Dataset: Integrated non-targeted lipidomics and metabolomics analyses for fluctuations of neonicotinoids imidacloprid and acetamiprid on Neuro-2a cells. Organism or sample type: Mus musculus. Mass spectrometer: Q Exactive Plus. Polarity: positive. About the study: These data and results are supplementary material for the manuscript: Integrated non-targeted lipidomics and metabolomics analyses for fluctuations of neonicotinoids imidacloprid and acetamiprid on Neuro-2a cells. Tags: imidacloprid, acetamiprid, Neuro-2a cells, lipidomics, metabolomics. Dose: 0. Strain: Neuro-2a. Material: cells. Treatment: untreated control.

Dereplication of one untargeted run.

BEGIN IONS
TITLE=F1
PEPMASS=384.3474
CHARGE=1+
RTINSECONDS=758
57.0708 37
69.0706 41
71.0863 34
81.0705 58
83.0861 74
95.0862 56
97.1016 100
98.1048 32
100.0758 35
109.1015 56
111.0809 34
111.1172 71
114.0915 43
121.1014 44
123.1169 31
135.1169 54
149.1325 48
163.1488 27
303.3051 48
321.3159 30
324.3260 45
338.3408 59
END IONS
C23H46NO3+; most likely C23H45NO3 as [M+H]+. No structure assigned.
Assigned peaks: 57.0708 C4H9+; 69.0706 C5H9+; 71.0863 C5H11+; 81.0705 C6H9+; 83.0861 C6H11+; 95.0862 C7H11+; 97.1016 C7H13+; 100.0758 C5H10NO+; 109.1015 C8H13+; 111.0809 C7H11O+; 111.1172 C8H15+; 114.0915 C6H12NO+; 121.1014 C9H13+; 135.1169 C10H15+; 149.1325 C11H17+; 163.1488 C12H19+; 303.3051 C22H39+ loss of CH7NO3; 321.3159 C22H41O+ loss of CH5NO2; 324.3260 C21H42NO+ loss of C2H4O2

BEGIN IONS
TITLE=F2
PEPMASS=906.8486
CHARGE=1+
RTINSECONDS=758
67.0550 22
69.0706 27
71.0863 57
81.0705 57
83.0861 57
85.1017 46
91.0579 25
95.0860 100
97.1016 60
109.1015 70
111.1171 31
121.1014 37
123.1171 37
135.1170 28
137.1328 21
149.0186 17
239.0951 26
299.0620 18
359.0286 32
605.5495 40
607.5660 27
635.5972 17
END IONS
Ion formula C57H112NO6+; adduct and structure open. Likely class: Glycerolipids.
Assigned peaks: 67.0550 C5H7+; 69.0706 C5H9+; 71.0863 C5H11+; 81.0705 C6H9+; 83.0861 C6H11+; 85.1017 C6H13+; 95.0860 C7H11+; 97.1016 C7H13+; 109.1015 C8H13+; 111.1171 C8H15+; 121.1014 C9H13+; 135.1170 C10H15+; 137.1328 C10H17+; 607.5660 C39H75O4+; 635.5972 C41H79O4+

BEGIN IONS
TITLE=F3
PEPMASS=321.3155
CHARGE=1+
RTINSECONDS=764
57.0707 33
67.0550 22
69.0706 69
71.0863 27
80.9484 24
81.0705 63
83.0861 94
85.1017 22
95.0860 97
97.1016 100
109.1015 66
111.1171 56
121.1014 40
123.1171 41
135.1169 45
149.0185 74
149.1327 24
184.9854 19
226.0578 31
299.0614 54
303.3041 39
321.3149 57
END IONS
Ion formula C22H41O+; adduct and structure open.
Assigned peaks: 57.0707 C4H9+; 67.0550 C5H7+; 69.0706 C5H9+; 71.0863 C5H11+; 81.0705 C6H9+; 83.0861 C6H11+; 85.1017 C6H13+; 95.0860 C7H11+; 97.1016 C7H13+; 109.1015 C8H13+; 111.1171 C8H15+; 121.1014 C9H13+; 135.1169 C10H15+; 149.1327 C11H17+; 321.3149 C22H41O+ (precursor)

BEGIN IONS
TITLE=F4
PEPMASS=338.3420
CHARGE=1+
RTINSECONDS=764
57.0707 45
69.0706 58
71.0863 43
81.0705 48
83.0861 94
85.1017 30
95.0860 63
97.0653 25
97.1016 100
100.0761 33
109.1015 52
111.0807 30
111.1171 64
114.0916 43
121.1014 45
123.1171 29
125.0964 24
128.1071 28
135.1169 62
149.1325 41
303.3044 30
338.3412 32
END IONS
[M+H]+ of FA 22:1 amide, C22H43NO; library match, given at the level the spectrum supports. The chain is known only by its carbons and double bonds. Compound class: fatty acid amide.
Assigned peaks: 57.0707 C4H9+; 69.0706 C5H9+; 71.0863 C5H11+; 81.0705 C6H9+; 83.0861 C6H11+; 85.1017 C6H13+; 95.0860 C7H11+; 97.0653 C6H9O+; 97.1016 C7H13+; 100.0761 C5H10NO+; 109.1015 C8H13+; 111.0807 C7H11O+; 111.1171 C8H15+; 114.0916 C6H12NO+; 121.1014 C9H13+; 125.0964 C8H13O+; 128.1071 C7H14NO+; 135.1169 C10H15+; 149.1325 C11H17+; 303.3044 C22H39+ loss of H2O + NH3; 338.3412 C22H44NO+ (precursor)

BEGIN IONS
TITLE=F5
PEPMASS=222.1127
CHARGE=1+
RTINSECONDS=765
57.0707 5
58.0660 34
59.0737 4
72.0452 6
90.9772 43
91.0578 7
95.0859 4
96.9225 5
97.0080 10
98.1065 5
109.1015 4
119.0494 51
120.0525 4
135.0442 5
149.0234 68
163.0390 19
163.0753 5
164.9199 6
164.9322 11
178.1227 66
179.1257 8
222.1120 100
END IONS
Ion formula C12H16NO3+; adduct and structure open.
Assigned peaks: 57.0707 C4H9+; 58.0660 C3H8N+; 72.0452 C3H6NO+; 95.0859 C7H11+; 109.1015 C8H13+; 119.0494 C8H7O+; 135.0442 C8H7O2+ loss of C4H9NO; 149.0234 C8H5O3+ loss of C4H11N; 163.0390 C9H7O3+ loss of C3H9N; 163.0753 C10H11O2+ loss of C2H5NO; 178.1227 C11H16NO+ loss of CO2; 222.1120 C12H16NO3+ (precursor)
Chance of each structure for C12H16NO3 [M]+: C[N+](C)(C)CC(=O)c1ccc(C(=O)O)cc1 (in silico) 0.09; C[N+](C)(C)C(C(=O)O)C(=O)c1ccccc1 (in silico) 0.07; not listed 0.84

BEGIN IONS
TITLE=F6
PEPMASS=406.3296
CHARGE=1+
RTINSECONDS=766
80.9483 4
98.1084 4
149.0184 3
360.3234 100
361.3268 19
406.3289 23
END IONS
Ion formula C23H45NNaO3+; adduct and structure open. This ion alone may not settle the call.
Assigned peaks: 360.3234 C22H43NNaO+ loss of CH2O2; 406.3289 C23H45NNaO3+ (precursor)

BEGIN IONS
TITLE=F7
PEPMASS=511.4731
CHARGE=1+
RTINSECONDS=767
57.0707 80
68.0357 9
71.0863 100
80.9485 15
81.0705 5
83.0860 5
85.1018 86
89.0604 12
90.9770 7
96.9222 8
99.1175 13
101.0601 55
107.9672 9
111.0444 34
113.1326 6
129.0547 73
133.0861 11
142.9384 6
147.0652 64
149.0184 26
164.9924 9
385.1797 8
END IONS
Ion formula C32H63O4+; adduct and structure open. Likely class: Fatty Acyls.
Assigned peaks: 57.0707 C4H9+; 71.0863 C5H11+; 81.0705 C6H9+; 83.0860 C6H11+; 85.1018 C6H13+; 99.1175 C7H15+; 101.0601 C5H9O2+; 111.0444 C6H7O2+; 113.1326 C8H17+; 129.0547 C6H9O3+; 147.0652 C6H11O4+

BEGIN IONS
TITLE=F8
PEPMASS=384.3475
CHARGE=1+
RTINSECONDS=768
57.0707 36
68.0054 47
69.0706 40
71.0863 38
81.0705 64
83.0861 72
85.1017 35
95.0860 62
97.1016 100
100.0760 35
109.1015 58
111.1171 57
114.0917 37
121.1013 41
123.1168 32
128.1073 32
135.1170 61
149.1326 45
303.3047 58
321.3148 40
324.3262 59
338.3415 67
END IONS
C23H46NO3+; most likely C23H45NO3 as [M+H]+. No structure assigned.
Assigned peaks: 57.0707 C4H9+; 69.0706 C5H9+; 71.0863 C5H11+; 81.0705 C6H9+; 83.0861 C6H11+; 85.1017 C6H13+; 95.0860 C7H11+; 97.1016 C7H13+; 100.0760 C5H10NO+; 109.1015 C8H13+; 111.1171 C8H15+; 114.0917 C6H12NO+; 121.1013 C9H13+; 128.1073 C7H14NO+; 135.1170 C10H15+; 149.1326 C11H17+; 303.3047 C22H39+ loss of CH7NO3; 321.3148 C22H41O+ loss of CH5NO2; 324.3262 C21H42NO+ loss of C2H4O2; 338.3415 C22H44NO+ loss of CH2O2

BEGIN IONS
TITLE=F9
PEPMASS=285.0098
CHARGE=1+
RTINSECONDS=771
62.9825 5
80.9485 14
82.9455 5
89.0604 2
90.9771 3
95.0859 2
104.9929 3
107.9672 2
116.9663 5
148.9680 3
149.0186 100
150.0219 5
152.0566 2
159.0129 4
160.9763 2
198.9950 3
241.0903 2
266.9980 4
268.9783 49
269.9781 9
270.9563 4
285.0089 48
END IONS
Unassigned.

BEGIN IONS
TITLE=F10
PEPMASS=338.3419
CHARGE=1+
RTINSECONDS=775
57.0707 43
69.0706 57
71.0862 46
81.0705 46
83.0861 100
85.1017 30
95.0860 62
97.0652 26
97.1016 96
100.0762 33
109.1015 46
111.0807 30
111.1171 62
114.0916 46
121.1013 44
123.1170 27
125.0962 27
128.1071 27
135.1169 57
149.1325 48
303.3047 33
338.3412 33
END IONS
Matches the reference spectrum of FA 22:1 amide: C22H43NO, ion [M+H]+. Class: fatty acid amide.
Assigned peaks: 57.0707 C4H9+; 69.0706 C5H9+; 71.0862 C5H11+; 81.0705 C6H9+; 83.0861 C6H11+; 85.1017 C6H13+; 95.0860 C7H11+; 97.0652 C6H9O+; 97.1016 C7H13+; 100.0762 C5H10NO+; 109.1015 C8H13+; 111.0807 C7H11O+; 111.1171 C8H15+; 114.0916 C6H12NO+; 121.1013 C9H13+; 125.0962 C8H13O+; 128.1071 C7H14NO+; 135.1169 C10H15+; 149.1325 C11H17+; 303.3047 C22H39+ loss of H2O + NH3; 338.3412 C22H44NO+ (precursor)

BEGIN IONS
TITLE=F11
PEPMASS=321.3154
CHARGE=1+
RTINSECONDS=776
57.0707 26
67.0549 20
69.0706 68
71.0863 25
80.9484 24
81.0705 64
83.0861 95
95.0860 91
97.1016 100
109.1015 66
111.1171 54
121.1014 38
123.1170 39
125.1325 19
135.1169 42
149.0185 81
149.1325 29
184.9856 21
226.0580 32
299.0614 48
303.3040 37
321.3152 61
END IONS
Ion formula C22H41O+; adduct and structure open.
Assigned peaks: 57.0707 C4H9+; 67.0549 C5H7+; 69.0706 C5H9+; 71.0863 C5H11+; 81.0705 C6H9+; 83.0861 C6H11+; 95.0860 C7H11+; 97.1016 C7H13+; 109.1015 C8H13+; 111.1171 C8H15+; 121.1014 C9H13+; 125.1325 C9H17+; 135.1169 C10H15+; 149.1325 C11H17+; 321.3152 C22H41O+ (precursor)

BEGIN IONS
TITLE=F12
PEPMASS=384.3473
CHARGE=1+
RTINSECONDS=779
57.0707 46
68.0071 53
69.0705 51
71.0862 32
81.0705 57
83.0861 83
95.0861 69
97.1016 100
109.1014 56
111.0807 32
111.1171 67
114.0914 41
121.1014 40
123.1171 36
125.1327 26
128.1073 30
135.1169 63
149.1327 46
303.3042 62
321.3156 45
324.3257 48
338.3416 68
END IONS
C23H46NO3+; most likely C23H45NO3 as [M+H]+. No structure assigned.
Assigned peaks: 57.0707 C4H9+; 69.0705 C5H9+; 71.0862 C5H11+; 81.0705 C6H9+; 83.0861 C6H11+; 95.0861 C7H11+; 97.1016 C7H13+; 109.1014 C8H13+; 111.0807 C7H11O+; 111.1171 C8H15+; 114.0914 C6H12NO+; 121.1014 C9H13+; 125.1327 C9H17+; 128.1073 C7H14NO+; 135.1169 C10H15+; 149.1327 C11H17+; 321.3156 C22H41O+ loss of CH5NO2; 324.3257 C21H42NO+ loss of C2H4O2; 338.3416 C22H44NO+ loss of CH2O2
Chance of each structure for C23H45NO3 [M+H]+: 23-amino-23-oxotricosanoic acid, NC(=O)CCCCCCCCCCCCCCCCCCCCCC(=O)O 0.14; not listed 0.86

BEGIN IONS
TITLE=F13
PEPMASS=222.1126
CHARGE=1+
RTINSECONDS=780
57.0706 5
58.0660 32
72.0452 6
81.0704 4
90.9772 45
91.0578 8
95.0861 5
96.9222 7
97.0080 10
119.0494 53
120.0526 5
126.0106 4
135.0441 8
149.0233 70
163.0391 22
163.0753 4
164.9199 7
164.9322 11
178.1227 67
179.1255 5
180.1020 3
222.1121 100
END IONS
Ion formula C12H16NO3+; adduct and structure open.
Assigned peaks: 57.0706 C4H9+; 58.0660 C3H8N+; 72.0452 C3H6NO+; 81.0704 C6H9+; 95.0861 C7H11+; 119.0494 C8H7O+; 135.0441 C8H7O2+ loss of C4H9NO; 149.0233 C8H5O3+ loss of C4H11N; 163.0391 C9H7O3+ loss of C3H9N; 163.0753 C10H11O2+ loss of C2H5NO; 178.1227 C11H16NO+ loss of CO2; 180.1020 C10H14NO2+ loss of C2H2O; 222.1121 C12H16NO3+ (precursor)
Chance of each structure for C12H16NO3 [M]+: C[N+](C)(C)CC(=O)c1ccc(C(=O)O)cc1 (in silico) 0.09; C[N+](C)(C)C(C(=O)O)C(=O)c1ccccc1 (in silico) 0.07; not listed 0.84

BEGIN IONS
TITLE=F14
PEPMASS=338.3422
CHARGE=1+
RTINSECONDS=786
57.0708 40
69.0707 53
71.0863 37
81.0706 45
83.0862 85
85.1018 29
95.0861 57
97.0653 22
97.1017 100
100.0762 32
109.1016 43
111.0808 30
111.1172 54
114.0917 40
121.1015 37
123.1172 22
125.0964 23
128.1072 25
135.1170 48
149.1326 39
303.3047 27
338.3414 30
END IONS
Ion formula C22H44NO+; adduct and structure open. Likely class: Fatty Acyls.
Assigned peaks: 57.0708 C4H9+; 69.0707 C5H9+; 71.0863 C5H11+; 81.0706 C6H9+; 83.0862 C6H11+; 85.1018 C6H13+; 95.0861 C7H11+; 97.0653 C6H9O+; 97.1017 C7H13+; 100.0762 C5H10NO+; 109.1016 C8H13+; 111.0808 C7H11O+; 111.1172 C8H15+; 114.0917 C6H12NO+; 121.1015 C9H13+; 125.0964 C8H13O+; 128.1072 C7H14NO+; 135.1170 C10H15+; 149.1326 C11H17+; 303.3047 C22H39+ loss of H2O + NH3; 338.3414 C22H44NO+ (precursor)

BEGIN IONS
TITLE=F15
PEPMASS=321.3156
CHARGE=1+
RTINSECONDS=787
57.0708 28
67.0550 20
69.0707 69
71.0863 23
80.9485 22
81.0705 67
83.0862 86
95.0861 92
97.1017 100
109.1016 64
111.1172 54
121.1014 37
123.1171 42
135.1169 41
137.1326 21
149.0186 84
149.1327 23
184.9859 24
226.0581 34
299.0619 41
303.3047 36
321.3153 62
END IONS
Ion formula C22H41O+; adduct and structure open.
Assigned peaks: 57.0708 C4H9+; 67.0550 C5H7+; 69.0707 C5H9+; 71.0863 C5H11+; 81.0705 C6H9+; 83.0862 C6H11+; 95.0861 C7H11+; 97.1017 C7H13+; 109.1016 C8H13+; 111.1172 C8H15+; 121.1014 C9H13+; 135.1169 C10H15+; 137.1326 C10H17+; 149.1327 C11H17+; 303.3047 C22H39+ loss of H2O; 321.3153 C22H41O+ (precursor)

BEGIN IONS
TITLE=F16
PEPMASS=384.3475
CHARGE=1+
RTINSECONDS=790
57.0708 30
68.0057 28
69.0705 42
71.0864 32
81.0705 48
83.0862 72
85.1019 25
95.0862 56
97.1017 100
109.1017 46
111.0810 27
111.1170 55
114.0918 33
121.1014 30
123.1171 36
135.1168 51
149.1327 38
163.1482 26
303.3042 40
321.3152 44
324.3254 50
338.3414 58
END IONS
C23H46NO3+; most likely C23H45NO3 as [M+H]+. No structure assigned.
Assigned peaks: 57.0708 C4H9+; 69.0705 C5H9+; 71.0864 C5H11+; 81.0705 C6H9+; 83.0862 C6H11+; 85.1019 C6H13+; 95.0862 C7H11+; 97.1017 C7H13+; 109.1017 C8H13+; 111.0810 C7H11O+; 111.1170 C8H15+; 114.0918 C6H12NO+; 121.1014 C9H13+; 135.1168 C10H15+; 149.1327 C11H17+; 163.1482 C12H19+; 321.3152 C22H41O+ loss of CH5NO2; 338.3414 C22H44NO+ loss of CH2O2
Chance of each structure for C23H45NO3 [M+H]+: 23-amino-23-oxotricosanoic acid, NC(=O)CCCCCCCCCCCCCCCCCCCCCC(=O)O 0.14; not listed 0.86

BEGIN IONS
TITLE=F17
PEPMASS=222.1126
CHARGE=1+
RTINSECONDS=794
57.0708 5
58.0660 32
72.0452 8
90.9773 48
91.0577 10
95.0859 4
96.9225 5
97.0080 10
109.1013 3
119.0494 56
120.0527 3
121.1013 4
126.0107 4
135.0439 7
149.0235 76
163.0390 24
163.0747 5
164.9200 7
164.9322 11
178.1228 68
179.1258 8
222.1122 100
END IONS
Ion formula C12H16NO3+; adduct and structure open.
Assigned peaks: 57.0708 C4H9+; 58.0660 C3H8N+; 72.0452 C3H6NO+; 95.0859 C7H11+; 109.1013 C8H13+; 119.0494 C8H7O+; 121.1013 C9H13+; 135.0439 C8H7O2+ loss of C4H9NO; 149.0235 C8H5O3+ loss of C4H11N; 163.0390 C9H7O3+ loss of C3H9N; 178.1228 C11H16NO+ loss of CO2; 222.1122 C12H16NO3+ (precursor)
Chance of each structure for C12H16NO3 [M]+: C[N+](C)(C)CC(=O)c1ccc(C(=O)O)cc1 (in silico) 0.09; C[N+](C)(C)C(C(=O)O)C(=O)c1ccccc1 (in silico) 0.07; not listed 0.84

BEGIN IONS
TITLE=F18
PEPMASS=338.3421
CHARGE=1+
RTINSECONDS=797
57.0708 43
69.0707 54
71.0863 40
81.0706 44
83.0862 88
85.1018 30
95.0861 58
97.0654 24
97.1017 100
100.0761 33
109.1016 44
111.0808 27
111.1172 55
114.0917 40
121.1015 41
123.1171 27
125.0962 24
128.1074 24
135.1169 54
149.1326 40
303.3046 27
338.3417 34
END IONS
Ion formula C22H44NO+; adduct and structure open. Likely class: Fatty Acyls.
Assigned peaks: 57.0708 C4H9+; 69.0707 C5H9+; 71.0863 C5H11+; 81.0706 C6H9+; 83.0862 C6H11+; 85.1018 C6H13+; 95.0861 C7H11+; 97.0654 C6H9O+; 97.1017 C7H13+; 100.0761 C5H10NO+; 109.1016 C8H13+; 111.0808 C7H11O+; 111.1172 C8H15+; 114.0917 C6H12NO+; 121.1015 C9H13+; 125.0962 C8H13O+; 128.1074 C7H14NO+; 135.1169 C10H15+; 149.1326 C11H17+; 303.3046 C22H39+ loss of H2O + NH3; 338.3417 C22H44NO+ (precursor)

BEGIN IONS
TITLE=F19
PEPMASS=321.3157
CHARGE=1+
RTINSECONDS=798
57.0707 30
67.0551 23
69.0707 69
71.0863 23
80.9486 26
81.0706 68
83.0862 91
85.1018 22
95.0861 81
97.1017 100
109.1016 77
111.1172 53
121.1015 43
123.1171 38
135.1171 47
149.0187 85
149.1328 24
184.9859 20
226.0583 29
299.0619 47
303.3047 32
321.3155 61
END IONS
Ion formula C22H41O+; adduct and structure open.
Assigned peaks: 57.0707 C4H9+; 67.0551 C5H7+; 69.0707 C5H9+; 71.0863 C5H11+; 81.0706 C6H9+; 83.0862 C6H11+; 85.1018 C6H13+; 95.0861 C7H11+; 97.1017 C7H13+; 109.1016 C8H13+; 111.1172 C8H15+; 121.1015 C9H13+; 135.1171 C10H15+; 149.1328 C11H17+; 303.3047 C22H39+ loss of H2O; 321.3155 C22H41O+ (precursor)

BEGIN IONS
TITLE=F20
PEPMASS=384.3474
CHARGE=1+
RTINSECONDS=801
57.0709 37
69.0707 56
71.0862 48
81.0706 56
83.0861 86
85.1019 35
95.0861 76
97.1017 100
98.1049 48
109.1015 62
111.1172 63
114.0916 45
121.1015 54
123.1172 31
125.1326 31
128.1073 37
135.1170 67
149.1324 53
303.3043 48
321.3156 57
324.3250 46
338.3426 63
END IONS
C23H46NO3+; most likely C23H45NO3 as [M+H]+. No structure assigned.
Assigned peaks: 57.0709 C4H9+; 69.0707 C5H9+; 71.0862 C5H11+; 81.0706 C6H9+; 83.0861 C6H11+; 85.1019 C6H13+; 95.0861 C7H11+; 97.1017 C7H13+; 109.1015 C8H13+; 111.1172 C8H15+; 114.0916 C6H12NO+; 121.1015 C9H13+; 125.1326 C9H17+; 128.1073 C7H14NO+; 135.1170 C10H15+; 149.1324 C11H17+; 303.3043 C22H39+ loss of CH7NO3; 321.3156 C22H41O+ loss of CH5NO2; 338.3426 C22H44NO+ loss of CH2O2

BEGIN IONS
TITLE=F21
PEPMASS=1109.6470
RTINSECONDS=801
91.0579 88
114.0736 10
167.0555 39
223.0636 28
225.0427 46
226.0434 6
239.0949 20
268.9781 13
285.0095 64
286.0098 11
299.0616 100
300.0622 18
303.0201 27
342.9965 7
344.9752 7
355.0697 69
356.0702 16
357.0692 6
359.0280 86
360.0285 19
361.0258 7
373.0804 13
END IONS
Unassigned.

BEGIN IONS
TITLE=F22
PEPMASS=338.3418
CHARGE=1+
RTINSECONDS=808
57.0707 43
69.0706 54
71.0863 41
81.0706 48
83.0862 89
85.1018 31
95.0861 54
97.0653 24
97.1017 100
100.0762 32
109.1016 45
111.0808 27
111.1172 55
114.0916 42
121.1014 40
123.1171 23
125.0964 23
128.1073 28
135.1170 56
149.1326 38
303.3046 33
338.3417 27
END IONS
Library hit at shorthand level: FA 22:1 amide | C22H43NO | [M+H]+. The chain is known only by its carbons and double bonds. Class: fatty acid amide.
Assigned peaks: 57.0707 C4H9+; 69.0706 C5H9+; 71.0863 C5H11+; 81.0706 C6H9+; 83.0862 C6H11+; 85.1018 C6H13+; 95.0861 C7H11+; 97.0653 C6H9O+; 97.1017 C7H13+; 100.0762 C5H10NO+; 109.1016 C8H13+; 111.0808 C7H11O+; 111.1172 C8H15+; 114.0916 C6H12NO+; 121.1014 C9H13+; 125.0964 C8H13O+; 128.1073 C7H14NO+; 135.1170 C10H15+; 149.1326 C11H17+; 303.3046 C22H39+ loss of H2O + NH3; 338.3417 C22H44NO+ (precursor)

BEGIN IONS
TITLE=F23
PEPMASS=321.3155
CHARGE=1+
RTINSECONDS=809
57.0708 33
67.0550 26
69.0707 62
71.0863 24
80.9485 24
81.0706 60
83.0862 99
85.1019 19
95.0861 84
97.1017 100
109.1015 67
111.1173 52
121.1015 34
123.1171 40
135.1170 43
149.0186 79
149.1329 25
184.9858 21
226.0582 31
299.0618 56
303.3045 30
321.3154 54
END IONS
Ion formula C22H41O+; adduct and structure open.
Assigned peaks: 57.0708 C4H9+; 67.0550 C5H7+; 69.0707 C5H9+; 71.0863 C5H11+; 81.0706 C6H9+; 83.0862 C6H11+; 85.1019 C6H13+; 95.0861 C7H11+; 97.1017 C7H13+; 109.1015 C8H13+; 111.1173 C8H15+; 121.1015 C9H13+; 135.1170 C10H15+; 149.1329 C11H17+; 303.3045 C22H39+ loss of H2O; 321.3154 C22H41O+ (precursor)

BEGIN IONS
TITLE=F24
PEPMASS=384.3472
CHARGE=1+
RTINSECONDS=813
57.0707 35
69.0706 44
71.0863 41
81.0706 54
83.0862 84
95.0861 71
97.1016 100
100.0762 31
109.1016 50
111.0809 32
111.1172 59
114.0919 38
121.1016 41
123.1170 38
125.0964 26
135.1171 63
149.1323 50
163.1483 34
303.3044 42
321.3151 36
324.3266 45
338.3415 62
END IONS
C23H46NO3+; most likely C23H45NO3 as [M+H]+. No structure assigned.
Assigned peaks: 57.0707 C4H9+; 69.0706 C5H9+; 71.0863 C5H11+; 81.0706 C6H9+; 83.0862 C6H11+; 95.0861 C7H11+; 97.1016 C7H13+; 100.0762 C5H10NO+; 109.1016 C8H13+; 111.0809 C7H11O+; 111.1172 C8H15+; 114.0919 C6H12NO+; 121.1016 C9H13+; 125.0964 C8H13O+; 135.1171 C10H15+; 149.1323 C11H17+; 163.1483 C12H19+; 303.3044 C22H39+ loss of CH7NO3; 321.3151 C22H41O+ loss of CH5NO2; 324.3266 C21H42NO+ loss of C2H4O2; 338.3415 C22H44NO+ loss of CH2O2

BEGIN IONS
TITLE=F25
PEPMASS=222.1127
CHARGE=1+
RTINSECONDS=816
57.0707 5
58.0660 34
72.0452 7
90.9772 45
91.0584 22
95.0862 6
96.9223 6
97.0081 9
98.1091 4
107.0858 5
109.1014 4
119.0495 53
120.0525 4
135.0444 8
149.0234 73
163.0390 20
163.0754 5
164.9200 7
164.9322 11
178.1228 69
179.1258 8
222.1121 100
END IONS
Ion formula C12H16NO3+; adduct and structure open.
Assigned peaks: 57.0707 C4H9+; 58.0660 C3H8N+; 72.0452 C3H6NO+; 95.0862 C7H11+; 107.0858 C8H11+; 109.1014 C8H13+; 119.0495 C8H7O+; 135.0444 C8H7O2+ loss of C4H9NO; 149.0234 C8H5O3+ loss of C4H11N; 163.0390 C9H7O3+ loss of C3H9N; 163.0754 C10H11O2+ loss of C2H5NO; 178.1228 C11H16NO+ loss of CO2; 222.1121 C12H16NO3+ (precursor)
Chance of each structure for C12H16NO3 [M]+: C[N+](C)(C)CC(=O)c1ccc(C(=O)O)cc1 (in silico) 0.09; C[N+](C)(C)C(C(=O)O)C(=O)c1ccccc1 (in silico) 0.07; not listed 0.84
